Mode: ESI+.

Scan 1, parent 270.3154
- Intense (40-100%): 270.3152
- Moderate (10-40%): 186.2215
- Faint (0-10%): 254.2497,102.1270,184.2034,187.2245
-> The ion is C18H40N+. Likely class: Organonitrogen compounds. Retention time: 10.4 min.
Peaks: m/z 102.1270 C6H16N+; m/z 186.2215 C12H28N+; m/z 270.3152 C18H40N+ precursor

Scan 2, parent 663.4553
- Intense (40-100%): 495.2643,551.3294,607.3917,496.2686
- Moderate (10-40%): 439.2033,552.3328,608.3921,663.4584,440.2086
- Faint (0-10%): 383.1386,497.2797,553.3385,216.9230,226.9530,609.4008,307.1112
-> [M+H]+ of Tris(2,4-di-tert-butylphenyl)phosphate (C42H63O4P); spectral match. CC(C)(C)c1ccc(OP(=O)(Oc2ccc(C(C)(C)C)cc2C(C)(C)C)Oc2ccc(C(C)(C)C)cc2C(C)(C)C)c(C(C)(C)C)c1. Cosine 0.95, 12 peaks. Retention time: 10.9 min.
Peaks: m/z 383.1386 C22H24O4P+; m/z 439.2033 C26H32O4P+; m/z 495.2643 C30H40O4P+; m/z 551.3294 C34H48O4P+; m/z 607.3917 C38H56O4P+; m/z 609.4008 C38H58O4P+; m/z 663.4584 C42H64O4P+ precursor

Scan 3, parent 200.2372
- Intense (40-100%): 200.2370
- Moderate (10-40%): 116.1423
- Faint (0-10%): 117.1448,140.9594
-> The ion is C13H30N+. Likely class: Organonitrogen compounds. Retention time: 4.5 min.
Peaks: m/z 116.1423 C7H18N+; m/z 200.2370 C13H30N+ precursor

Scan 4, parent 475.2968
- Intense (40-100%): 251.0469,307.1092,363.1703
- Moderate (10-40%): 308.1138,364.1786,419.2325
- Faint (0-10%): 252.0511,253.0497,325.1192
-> C28H44O4P+; most likely C28H43O4P as [M+H]+. No structure assigned. Retention time: 7.8 min.
Possible structures for C28H43O4P [M+H]+ (probability): bis(2,4-ditert-butylphenyl) hydrogen phosphate, CC(C)(C)c1ccc(OP(=O)(O)Oc2ccc(C(C)(C)C)cc2C(C)(C)C)c(C(C)(C)C)c1 30%; bis(2,6-ditert-butylphenyl) hydrogen phosphate, CC(C)(C)c1cccc(C(C)(C)C)c1OP(=O)(O)Oc1c(C(C)(C)C)cccc1C(C)(C)C 7%; CC(C)(C)CC(C)(C)c1ccc(OP(=O)(O)Oc2ccc(C(C)(C)CC(C)(C)C)cc2)cc1 4%; bis(3,5-ditert-butylphenyl) hydrogen phosphate, CC(C)(C)c1cc(OP(=O)(O)Oc2cc(C(C)(C)C)cc(C(C)(C)C)c2)cc(C(C)(C)C)c1 3%; none of these 56%
Peaks: m/z 307.1092 C16H20O4P+; m/z 363.1703 C20H28O4P+; m/z 419.2325 C24H36O4P+

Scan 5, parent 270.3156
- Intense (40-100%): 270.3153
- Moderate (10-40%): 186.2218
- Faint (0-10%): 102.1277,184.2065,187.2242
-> The ion is C18H40N+. Likely class: Organonitrogen compounds. Retention time: 6.0 min.
Peaks: m/z 102.1277 C6H16N+; m/z 184.2065 C12H26N+; m/z 186.2218 C12H28N+; m/z 270.3153 C18H40N+ precursor

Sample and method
Acquired on: maXis
Preparation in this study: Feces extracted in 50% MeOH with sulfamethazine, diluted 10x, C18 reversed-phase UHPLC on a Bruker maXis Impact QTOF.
Sample: material: standard mix; method: C18 RP-UHPLC, Bruker maXis Impact; run type: standard
Project: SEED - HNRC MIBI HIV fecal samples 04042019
Keywords: CMI, SEED, HIV, fecal, Human
